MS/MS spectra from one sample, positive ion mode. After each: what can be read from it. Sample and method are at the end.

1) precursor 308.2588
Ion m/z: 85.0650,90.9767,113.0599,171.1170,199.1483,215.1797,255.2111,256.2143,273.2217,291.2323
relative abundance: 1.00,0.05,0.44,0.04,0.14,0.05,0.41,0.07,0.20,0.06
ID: Ion C19H34NO2+, likely [M+NH4]+ of C19H30O2; structure open. (p = 0.95). RT 5.8 min.
Assigned peaks: m/z 85.0650 C5H9O+; m/z 113.0599 C6H9O2+; m/z 215.1797 C16H23+ (C3H11NO2 lost); m/z 255.2111 C19H27+ (2 H2O + NH3 lost); m/z 273.2217 C19H29O+ (H2O + NH3 lost); m/z 291.2323 C19H31O2+ (NH3 lost)
Possible structures for C19H30O2 [M+NH4]+ (probability): Androsterone, CC12CCC3C(CCC4CC(O)CCC43C)C1CCC2=O: 11%; 3-Hydroxyandrostan-16-one, CC12CCC3C(CCC4CC(O)CCC43C)C1CC(=O)C2: 11%; not listed: 78%

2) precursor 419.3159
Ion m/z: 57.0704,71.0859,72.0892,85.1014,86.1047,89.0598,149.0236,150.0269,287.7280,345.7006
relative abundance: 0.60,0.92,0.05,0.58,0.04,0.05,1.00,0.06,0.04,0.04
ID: Best formula C26H42O4 as [M+H]+; not identified further. RT 7.6 min.
Assigned peaks: m/z 57.0704 C4H9+; m/z 71.0859 C5H11+; m/z 85.1014 C6H13+; m/z 149.0236 C8H5O3+

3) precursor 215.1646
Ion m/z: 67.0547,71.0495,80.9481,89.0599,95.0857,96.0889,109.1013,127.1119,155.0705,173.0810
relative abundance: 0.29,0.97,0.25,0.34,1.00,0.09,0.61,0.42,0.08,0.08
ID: Ion C12H23O3+, likely [M+H]+ of C12H22O3; structure open. (p = 0.96). RT 3.9 min.
Assigned peaks: m/z 67.0547 C5H7+; m/z 71.0495 C4H7O+; m/z 95.0857 C7H11+; m/z 109.1013 C8H13+; m/z 127.1119 C8H15O+ (C4H8O2 lost)

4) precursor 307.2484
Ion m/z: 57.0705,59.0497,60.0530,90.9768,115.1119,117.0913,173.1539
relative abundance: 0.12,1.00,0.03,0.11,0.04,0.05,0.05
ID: Ion C16H35O5+, likely [M+H]+ of C16H34O5; structure open. Likely class: Organooxygen compounds. (p = 0.98). RT 4.3 min.
Assigned peaks: m/z 57.0705 C4H9+; m/z 59.0497 C3H7O+; m/z 115.1119 C7H15O+; m/z 117.0913 C6H13O2+; m/z 173.1539 C10H21O2+
Possible structures for C16H34O5 [M+H]+ (probability): CCCCOCC(C)OCC(C)OCC(C)OCC(C)O: 30%; 3-[3-[3-(3-butoxypropoxy)propoxy]propoxy]propan-1-ol, CCCCOCCCOCCCOCCCOCCCO: 24%; 2-[2-[2-(2-butoxypropoxy)propoxy]propoxy]propan-1-ol, CCCCOC(C)COC(C)COC(C)COC(C)CO: 5%; not listed: 41%

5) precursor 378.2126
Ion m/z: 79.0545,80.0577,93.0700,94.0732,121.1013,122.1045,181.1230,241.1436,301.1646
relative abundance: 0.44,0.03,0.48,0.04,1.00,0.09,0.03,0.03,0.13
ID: Ion C17H32NO8+, likely [M+NH4]+ of C17H28O8; structure open. (p = 0.97). RT 4.2 min.
Assigned peaks: m/z 79.0545 C6H7+; m/z 93.0700 C7H9+; m/z 121.1013 C9H13+; m/z 301.1646 C15H25O6+ (C2H7NO2 lost)
Possible structures for C17H28O8 [M+NH4]+ (probability): 4,6,8-triacetyloxynonan-2-yl acetate, CC(=O)OC(C)CC(CC(CC(C)OC(C)=O)OC(C)=O)OC(C)=O: 21%; [5-acetyloxy-3,3-bis(2-acetyloxyethyl)pentyl] acetate, CC(=O)OCCC(CCOC(C)=O)(CCOC(C)=O)CCOC(C)=O: 14%; [(2R,3R,4R,5S)-3,4,5-triacetyloxynonan-2-yl] acetate, CCCCC(OC(C)=O)C(OC(C)=O)C(OC(C)=O)C(C)OC(C)=O: 6%; not listed: 59%

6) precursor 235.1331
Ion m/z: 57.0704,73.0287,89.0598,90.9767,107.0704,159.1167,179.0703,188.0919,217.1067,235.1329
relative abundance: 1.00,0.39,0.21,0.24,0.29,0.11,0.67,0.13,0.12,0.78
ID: Composition C14H19O3+; not identified further. (p = 0.99). RT 4.5 min.
Assigned peaks: m/z 57.0704 C4H9+; m/z 73.0287 C3H5O2+; m/z 107.0704 C4H11O3+; m/z 159.1167 C12H15+ (C2H4O3 lost); m/z 179.0703 C10H11O3+ (C4H8 lost); m/z 235.1329 precursor

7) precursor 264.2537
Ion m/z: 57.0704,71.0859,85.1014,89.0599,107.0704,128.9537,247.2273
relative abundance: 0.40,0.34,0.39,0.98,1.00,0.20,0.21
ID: Ion C14H34NO3+, likely [M+NH4]+ of C14H30O3; structure open. (p = 0.96). RT 5.2 min.
Assigned peaks: m/z 57.0704 C4H9+; m/z 71.0859 C5H11+; m/z 85.1014 C6H13+; m/z 107.0704 C4H11O3+; m/z 247.2273 C14H31O3+ (NH3 lost)
Possible structures for C14H30O3 [M+NH4]+ (probability): 2-(2-decoxyethoxy)ethanol, CCCCCCCCCCOCCOCCO: 24%; 2-[2-(8-methylnonoxy)ethoxy]ethanol, CC(C)CCCCCCCOCCOCCO: 8%; 2-[2-(7-methylnonoxy)ethoxy]ethanol, CCC(C)CCCCCCOCCOCCO: 4%; not listed: 64%

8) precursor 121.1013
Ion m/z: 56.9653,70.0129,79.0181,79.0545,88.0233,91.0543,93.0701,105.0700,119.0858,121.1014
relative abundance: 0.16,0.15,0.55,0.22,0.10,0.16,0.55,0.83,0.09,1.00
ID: Composition C9H13+; not identified further. (p = 0.93). RT 4.6 min.
Assigned peaks: m/z 79.0545 C6H7+ (C3H6 lost); m/z 91.0543 C7H7+ (C2H6 lost); m/z 93.0701 C7H9+ (C2H4 lost); m/z 105.0700 C8H9+ (CH4 lost); m/z 121.1014 precursor

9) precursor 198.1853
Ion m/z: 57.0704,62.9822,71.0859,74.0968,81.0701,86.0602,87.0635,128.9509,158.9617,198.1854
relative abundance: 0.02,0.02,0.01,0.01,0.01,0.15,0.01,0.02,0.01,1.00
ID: Ion C12H24NO+, likely [M+H]+ of C12H23NO; structure open. (p = 0.90). RT 4.6 min.
Assigned peaks: m/z 57.0704 C4H9+; m/z 71.0859 C5H11+; m/z 74.0968 C4H12N+; m/z 81.0701 C6H9+; m/z 86.0602 C4H8NO+; m/z 198.1854 precursor

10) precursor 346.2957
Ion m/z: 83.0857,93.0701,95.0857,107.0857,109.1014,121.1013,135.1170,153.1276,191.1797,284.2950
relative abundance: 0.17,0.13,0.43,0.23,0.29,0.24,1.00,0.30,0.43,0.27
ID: Composition C19H40NO4+; not identified further. (p = 0.98). RT 4.6 min.
Assigned peaks: m/z 83.0857 C6H11+; m/z 93.0701 C7H9+; m/z 95.0857 C7H11+; m/z 107.0857 C8H11+; m/z 109.1014 C8H13+; m/z 121.1013 C9H13+; m/z 135.1170 C10H15+; m/z 153.1276 C10H17O+; m/z 284.2950 C18H38NO+ (CH2O3 lost)

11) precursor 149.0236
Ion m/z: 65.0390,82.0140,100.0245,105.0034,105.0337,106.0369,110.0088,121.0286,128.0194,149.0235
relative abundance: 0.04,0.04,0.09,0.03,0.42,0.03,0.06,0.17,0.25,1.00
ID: Composition C8H5O3+; not identified further. Possibly formed in the source. (p = 1.00). RT 4.3 min.
Assigned peaks: m/z 65.0390 C5H5+ (C3O3 lost); m/z 105.0337 C7H5O+ (CO2 lost); m/z 121.0286 C7H5O2+ (CO lost); m/z 149.0235 precursor

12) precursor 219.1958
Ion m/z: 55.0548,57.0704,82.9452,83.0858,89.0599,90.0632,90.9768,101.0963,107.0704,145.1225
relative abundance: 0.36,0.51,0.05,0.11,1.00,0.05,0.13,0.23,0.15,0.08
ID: Composition C12H27O3+; not identified further. (p = 1.00). RT 4.9 min.
Assigned peaks: m/z 55.0548 C4H7+; m/z 57.0704 C4H9+; m/z 83.0858 C6H11+; m/z 101.0963 C6H13O+; m/z 107.0704 C4H11O3+; m/z 145.1225 C8H17O2+ (C4H10O lost)

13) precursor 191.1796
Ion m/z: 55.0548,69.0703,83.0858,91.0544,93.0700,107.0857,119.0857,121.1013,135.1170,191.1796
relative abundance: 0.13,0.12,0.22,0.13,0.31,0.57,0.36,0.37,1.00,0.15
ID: Composition C14H23+; not identified further. Possibly formed in the source. (p = 1.00). RT 4.6 min.
Assigned peaks: m/z 55.0548 C4H7+; m/z 69.0703 C5H9+; m/z 83.0858 C6H11+; m/z 91.0544 C7H7+; m/z 93.0700 C7H9+ (C7H14 lost); m/z 107.0857 C8H11+ (C6H12 lost); m/z 119.0857 C9H11+ (C5H12 lost); m/z 121.1013 C9H13+ (C5H10 lost); m/z 135.1170 C10H15+ (C4H8 lost); m/z 191.1796 precursor

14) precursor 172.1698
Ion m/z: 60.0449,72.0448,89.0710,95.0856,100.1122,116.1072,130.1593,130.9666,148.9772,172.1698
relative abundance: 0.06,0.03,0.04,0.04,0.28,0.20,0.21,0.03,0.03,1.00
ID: Ion C10H22NO+, likely [M+H]+ of C10H21NO; structure open. (p = 0.91). RT 4.0 min.
Assigned peaks: m/z 60.0449 C2H6NO+; m/z 72.0448 C3H6NO+; m/z 95.0856 C7H11+ (C3H11NO lost); m/z 100.1122 C6H14N+ (C4H8O lost); m/z 116.1072 C6H14NO+ (C4H8 lost); m/z 130.1593 C8H20N+ (C2H2O lost); m/z 172.1698 precursor
Possible structures for C10H21NO [M+H]+ (probability): N,N-Dibutylacetamide, CCCCN(CCCC)C(C)=O: 18%; not listed: 82%

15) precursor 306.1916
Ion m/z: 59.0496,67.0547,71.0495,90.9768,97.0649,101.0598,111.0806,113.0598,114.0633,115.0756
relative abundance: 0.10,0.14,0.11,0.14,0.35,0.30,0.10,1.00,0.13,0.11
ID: Ion C14H28NO6+, likely [M+NH4]+ of C14H24O6; structure open. (p = 0.95). RT 3.4 min.
Assigned peaks: m/z 59.0496 C3H7O+; m/z 67.0547 C5H7+; m/z 71.0495 C4H7O+; m/z 97.0649 C6H9O+; m/z 101.0598 C5H9O2+; m/z 111.0806 C7H11O+; m/z 113.0598 C6H9O2+; m/z 115.0756 C6H11O2+

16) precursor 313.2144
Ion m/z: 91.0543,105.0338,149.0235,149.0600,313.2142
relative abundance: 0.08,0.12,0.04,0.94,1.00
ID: Composition C19H30NaO2+; not identified further. This ion alone may not settle the call. (p = 0.93). RT 5.8 min.
Assigned peaks: m/z 91.0543 C7H7+; m/z 105.0338 C7H5O+; m/z 149.0600 C9H9O2+; m/z 313.2142 precursor

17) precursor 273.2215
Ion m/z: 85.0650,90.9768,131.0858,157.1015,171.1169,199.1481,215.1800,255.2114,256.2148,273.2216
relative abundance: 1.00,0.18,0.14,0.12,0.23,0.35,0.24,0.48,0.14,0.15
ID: Composition C19H29O+; not identified further. (p = 1.00). RT 5.8 min.
Assigned peaks: m/z 85.0650 C5H9O+; m/z 131.0858 C10H11+; m/z 157.1015 C12H13+; m/z 171.1169 C13H15+; m/z 199.1481 C15H19+ (C4H10O lost); m/z 215.1800 C16H23+ (C3H6O lost); m/z 255.2114 C19H27+ (H2O lost); m/z 273.2216 precursor

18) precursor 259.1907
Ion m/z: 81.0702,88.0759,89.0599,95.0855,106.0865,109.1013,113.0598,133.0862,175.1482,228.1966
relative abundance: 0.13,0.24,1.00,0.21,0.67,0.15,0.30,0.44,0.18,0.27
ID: Ion C14H27O4+, likely [M+H]+ of C14H26O4; structure open. (p = 0.93). RT 4.0 min.
Assigned peaks: m/z 81.0702 C6H9+; m/z 95.0855 C7H11+; m/z 109.1013 C8H13+; m/z 113.0598 C6H9O2+; m/z 175.1482 C13H19+ (CH8O4 lost)

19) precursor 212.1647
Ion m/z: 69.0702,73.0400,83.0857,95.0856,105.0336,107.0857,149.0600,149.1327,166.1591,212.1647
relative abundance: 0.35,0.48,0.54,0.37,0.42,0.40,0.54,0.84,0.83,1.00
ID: Composition C12H22NO2+; not identified further. (p = 1.00). RT 3.4 min.
Assigned peaks: m/z 69.0702 C5H9+; m/z 83.0857 C6H11+; m/z 95.0856 C7H11+; m/z 105.0336 C7H5O+; m/z 107.0857 C8H11+; m/z 149.1327 C11H17+ (CH5NO2 lost); m/z 166.1591 C11H20N+ (CH2O2 lost); m/z 212.1647 precursor

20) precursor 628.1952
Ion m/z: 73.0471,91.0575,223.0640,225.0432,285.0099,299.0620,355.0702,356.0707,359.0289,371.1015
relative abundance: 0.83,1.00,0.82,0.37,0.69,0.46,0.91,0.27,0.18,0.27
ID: Not annotated. RT 7.2 min.

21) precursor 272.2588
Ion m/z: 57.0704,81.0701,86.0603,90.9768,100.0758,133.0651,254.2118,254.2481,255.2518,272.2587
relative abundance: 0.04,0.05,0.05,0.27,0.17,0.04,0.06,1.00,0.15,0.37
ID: Ion C16H34NO2+, likely [M+H]+ of C16H33NO2; structure open. (p = 0.77). RT 4.2 min.
Assigned peaks: m/z 81.0701 C6H9+; m/z 86.0603 C4H8NO+; m/z 100.0758 C5H10NO+; m/z 254.2481 C16H32NO+ (H2O lost); m/z 272.2587 precursor
Possible structures for C16H33NO2 [M+H]+ (probability): CCCCCCCCCCCCN1CCOC(O)C1 (in silico): 11%; not listed: 89%

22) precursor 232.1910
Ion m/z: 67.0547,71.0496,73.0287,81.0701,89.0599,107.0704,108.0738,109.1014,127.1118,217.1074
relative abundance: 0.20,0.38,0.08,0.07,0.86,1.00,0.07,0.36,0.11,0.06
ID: Composition C12H26NO3+; not identified further. (p = 0.98). RT 3.9 min.
Assigned peaks: m/z 67.0547 C5H7+; m/z 71.0496 C4H7O+; m/z 73.0287 C3H5O2+; m/z 81.0701 C6H9+; m/z 107.0704 C4H11O3+; m/z 109.1014 C8H13+; m/z 127.1118 C8H15O+

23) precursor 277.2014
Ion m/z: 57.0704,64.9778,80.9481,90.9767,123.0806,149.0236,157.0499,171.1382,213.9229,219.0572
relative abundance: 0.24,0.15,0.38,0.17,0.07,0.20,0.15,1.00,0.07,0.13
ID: Ion C14H29O5+, likely [M+H]+ of C14H28O5; structure open. (p = 0.93). RT 4.2 min.
Assigned peaks: m/z 57.0704 C4H9+; m/z 123.0806 C8H11O+; m/z 171.1382 C10H19O2+
Possible structures for C14H28O5 [M+H]+ (probability): 2-[2-(2-hydroxyethoxy)ethoxy]ethyl octanoate, CCCCCCCC(=O)OCCOCCOCCO: 17%; 2-[2-(2-hydroxyethoxy)ethoxy]ethyl 2-ethylhexanoate, CCCCC(CC)C(=O)OCCOCCOCCO: 11%; 2-[2-(2-hydroxyethoxy)ethoxy]ethyl 2-propylpentanoate, CCCC(CCC)C(=O)OCCOCCOCCO: 7%; not listed: 65%

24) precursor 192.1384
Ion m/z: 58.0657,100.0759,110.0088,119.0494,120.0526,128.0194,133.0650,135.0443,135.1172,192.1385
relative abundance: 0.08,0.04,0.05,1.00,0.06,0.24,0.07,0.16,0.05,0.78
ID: Composition C12H18NO+; not identified further. (p = 1.00). RT 3.8 min.
Assigned peaks: m/z 58.0657 C3H8N+; m/z 100.0759 C5H10NO+ (C7H8 lost); m/z 119.0494 C8H7O+ (C4H11N lost); m/z 133.0650 C9H9O+ (C3H9N lost); m/z 135.1172 C10H15+ (C2H3NO lost); m/z 192.1385 precursor

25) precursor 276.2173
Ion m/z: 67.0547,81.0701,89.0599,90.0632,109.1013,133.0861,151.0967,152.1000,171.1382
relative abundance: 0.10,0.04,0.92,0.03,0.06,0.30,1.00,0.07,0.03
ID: Ion formula probably C14H30NO4+. (p = 0.83). RT 4.0 min.
Assigned peaks: m/z 67.0547 C5H7+; m/z 109.1013 C8H13+; m/z 151.0967 C6H15O4+

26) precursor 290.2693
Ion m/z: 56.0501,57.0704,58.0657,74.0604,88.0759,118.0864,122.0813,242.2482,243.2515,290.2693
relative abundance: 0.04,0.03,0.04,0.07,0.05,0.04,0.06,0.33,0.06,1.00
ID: Composition C16H36NO3+; not identified further. Likely class: Organonitrogen compounds. (p = 0.99). RT 4.1 min.
Assigned peaks: m/z 56.0501 C3H6N+; m/z 57.0704 C4H9+; m/z 58.0657 C3H8N+; m/z 74.0604 C3H8NO+; m/z 88.0759 C4H10NO+; m/z 118.0864 C5H12NO2+; m/z 122.0813 C4H12NO3+; m/z 242.2482 C15H32NO+ (CH4O2 lost); m/z 290.2693 precursor

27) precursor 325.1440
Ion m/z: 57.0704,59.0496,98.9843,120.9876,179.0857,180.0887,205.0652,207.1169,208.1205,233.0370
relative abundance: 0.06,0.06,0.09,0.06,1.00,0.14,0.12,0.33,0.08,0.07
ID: Ion C20H21O4+, likely [M+H]+ of C20H20O4; structure open. (p = 0.94). RT 5.3 min.
Assigned peaks: m/z 57.0704 C4H9+; m/z 59.0496 C3H7O+; m/z 179.0857 C14H11+; m/z 205.0652 C15H9O+; m/z 207.1169 C16H15+
Possible structures for C20H20O4 [M+H]+ (probability): ethyl 9-(2-ethoxy-2-oxoethyl)fluorene-9-carboxylate, CCOC(=O)CC1(C(=O)OCC)c2ccccc2-c2ccccc21: 30%; CCOC(=O)C1(C(=O)OCC)Cc2ccccc2-c2ccccc21 (in silico): 8%; diethyl 2-(9H-fluoren-9-yl)propanedioate, CCOC(=O)C(C(=O)OCC)C1c2ccccc2-c2ccccc21: 7%; not listed: 55%

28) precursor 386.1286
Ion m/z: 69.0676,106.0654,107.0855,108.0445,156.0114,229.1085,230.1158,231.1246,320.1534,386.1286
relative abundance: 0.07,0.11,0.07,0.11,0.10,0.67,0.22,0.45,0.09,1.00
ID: Ion C18H20N5O3S+, likely [M+H]+ of C18H19N5O3S; structure open. (p = 0.97). RT 4.4 min.
Assigned peaks: m/z 106.0654 C7H8N+; m/z 107.0855 C8H11+; m/z 108.0445 C6H6NO+; m/z 156.0114 C6H6NO2S+; m/z 229.1085 C12H13N4O+; m/z 230.1158 C12H14N4O+•; m/z 231.1246 C12H15N4O+; m/z 386.1286 precursor
Possible structures for C18H19N5O3S [M+H]+ (probability): Nc1ccc(S(=O)(=O)Nc2nc3ccccc3nc2N2CCOCC2)cc1: 11%; not listed: 89%

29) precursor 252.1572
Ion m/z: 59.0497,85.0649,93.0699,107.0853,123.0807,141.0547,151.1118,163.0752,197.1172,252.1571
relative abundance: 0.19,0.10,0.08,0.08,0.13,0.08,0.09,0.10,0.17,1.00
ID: Composition C12H23NNaO3+; not identified further. This ion alone may not settle the call. (p = 0.96). RT 3.4 min.
Assigned peaks: m/z 59.0497 C3H7O+; m/z 85.0649 C5H9O+; m/z 93.0699 C7H9+; m/z 107.0853 C8H11+; m/z 123.0807 C8H11O+; m/z 141.0547 C7H9O3+; m/z 151.1118 C10H15O+; m/z 197.1172 C11H17O3+ (CH6NNa lost); m/z 252.1571 precursor

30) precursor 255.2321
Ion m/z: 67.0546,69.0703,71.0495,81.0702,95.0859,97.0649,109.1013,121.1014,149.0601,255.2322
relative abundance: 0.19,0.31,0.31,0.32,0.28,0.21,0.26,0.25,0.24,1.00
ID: Composition C16H31O2+; not identified further. (p = 1.00). RT 4.3 min.
Assigned peaks: m/z 67.0546 C5H7+; m/z 69.0703 C5H9+; m/z 71.0495 C4H7O+; m/z 81.0702 C6H9+; m/z 95.0859 C7H11+; m/z 97.0649 C6H9O+; m/z 109.1013 C8H13+; m/z 121.1014 C9H13+; m/z 255.2322 precursor

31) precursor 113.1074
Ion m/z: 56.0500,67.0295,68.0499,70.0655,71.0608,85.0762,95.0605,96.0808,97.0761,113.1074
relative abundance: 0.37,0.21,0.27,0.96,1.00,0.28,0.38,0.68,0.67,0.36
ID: Ion C6H13N2+, likely [M+H]+ of C6H12N2; structure open. (p = 0.95). RT 7.6 min.
Assigned peaks: m/z 56.0500 C3H6N+ (C3H7N lost); m/z 68.0499 C4H6N+ (C2H7N lost); m/z 70.0655 C4H8N+ (C2H5N lost); m/z 71.0608 C3H7N2+ (C3H6 lost); m/z 85.0762 C4H9N2+ (C2H4 lost); m/z 96.0808 C6H10N+ (NH3 lost); m/z 97.0761 C5H9N2+ (CH4 lost); m/z 113.1074 precursor

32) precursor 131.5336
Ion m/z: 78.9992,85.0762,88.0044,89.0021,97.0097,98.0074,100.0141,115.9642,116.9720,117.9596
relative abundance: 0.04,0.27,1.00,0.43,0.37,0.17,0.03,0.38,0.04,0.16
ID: No confident match or formula. RT 7.7 min.

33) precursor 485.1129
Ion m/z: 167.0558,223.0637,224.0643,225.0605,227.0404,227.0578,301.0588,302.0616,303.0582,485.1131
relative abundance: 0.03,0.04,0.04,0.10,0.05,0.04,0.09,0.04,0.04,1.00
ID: Composition C23H21F3N2NaO3S+; not identified further. This ion alone may not settle the call. (p = 0.90). RT 6.2 min.
Assigned peaks: m/z 223.0637 C12H9FN2Na+; m/z 225.0605 C9H9F3N2Na+; m/z 227.0578 C14H8N2Na+; m/z 485.1131 precursor

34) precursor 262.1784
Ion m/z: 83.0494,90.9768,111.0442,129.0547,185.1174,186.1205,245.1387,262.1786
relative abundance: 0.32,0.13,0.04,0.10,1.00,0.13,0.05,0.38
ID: Composition C14H25NNaO2+; not identified further. This ion alone may not settle the call. (p = 0.97). RT 4.1 min.
Assigned peaks: m/z 83.0494 C5H7O+; m/z 111.0442 C6H7O2+; m/z 262.1786 precursor

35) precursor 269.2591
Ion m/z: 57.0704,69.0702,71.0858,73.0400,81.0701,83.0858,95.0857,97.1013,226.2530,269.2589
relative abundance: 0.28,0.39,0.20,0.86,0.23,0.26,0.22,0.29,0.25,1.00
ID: Composition C16H33N2O+; not identified further. (p = 0.95). RT 4.8 min.
Assigned peaks: m/z 57.0704 C4H9+; m/z 69.0702 C5H9+; m/z 71.0858 C5H11+; m/z 73.0400 C2H5N2O+; m/z 81.0701 C6H9+; m/z 83.0858 C6H11+; m/z 95.0857 C7H11+; m/z 97.1013 C7H13+; m/z 226.2530 C15H32N+ (HNCO lost); m/z 269.2589 precursor

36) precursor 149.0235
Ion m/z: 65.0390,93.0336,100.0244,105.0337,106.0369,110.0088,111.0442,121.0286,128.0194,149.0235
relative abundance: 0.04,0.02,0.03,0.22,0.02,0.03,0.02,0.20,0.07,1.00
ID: Composition C8H5O3+; not identified further. (p = 1.00). RT 5.6 min.
Assigned peaks: m/z 65.0390 C5H5+ (C3O3 lost); m/z 93.0336 C6H5O+ (C2O2 lost); m/z 105.0337 C7H5O+ (CO2 lost); m/z 121.0286 C7H5O2+ (CO lost); m/z 149.0235 precursor

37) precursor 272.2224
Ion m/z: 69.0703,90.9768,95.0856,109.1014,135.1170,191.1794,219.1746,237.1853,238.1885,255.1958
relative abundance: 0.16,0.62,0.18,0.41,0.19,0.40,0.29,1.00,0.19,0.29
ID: Ion C15H30NO3+, likely [M+NH4]+ of C15H26O3; structure open. (p = 0.95). RT 4.4 min.
Assigned peaks: m/z 69.0703 C5H9+; m/z 95.0856 C7H11+; m/z 109.1014 C8H13+; m/z 135.1170 C10H15+; m/z 191.1794 C14H23+ (CH7NO3 lost); m/z 219.1746 C15H23O+ (2 H2O + NH3 lost); m/z 237.1853 C15H25O2+ (H2O + NH3 lost); m/z 255.1958 C15H27O3+ (NH3 lost)

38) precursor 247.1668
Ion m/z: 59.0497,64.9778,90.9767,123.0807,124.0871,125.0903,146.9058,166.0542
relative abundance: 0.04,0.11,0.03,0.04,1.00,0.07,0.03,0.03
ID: Composition C12H19N6+; not identified further. (p = 0.92). RT 4.5 min.
Assigned peaks: m/z 124.0871 C6H10N3+

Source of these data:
Mass spectrometer: Q Exactive
Run type: blank
Method: C18 positive mode DDA Q Exactive
Data set: Maternal Infant Mouse Antibiotics
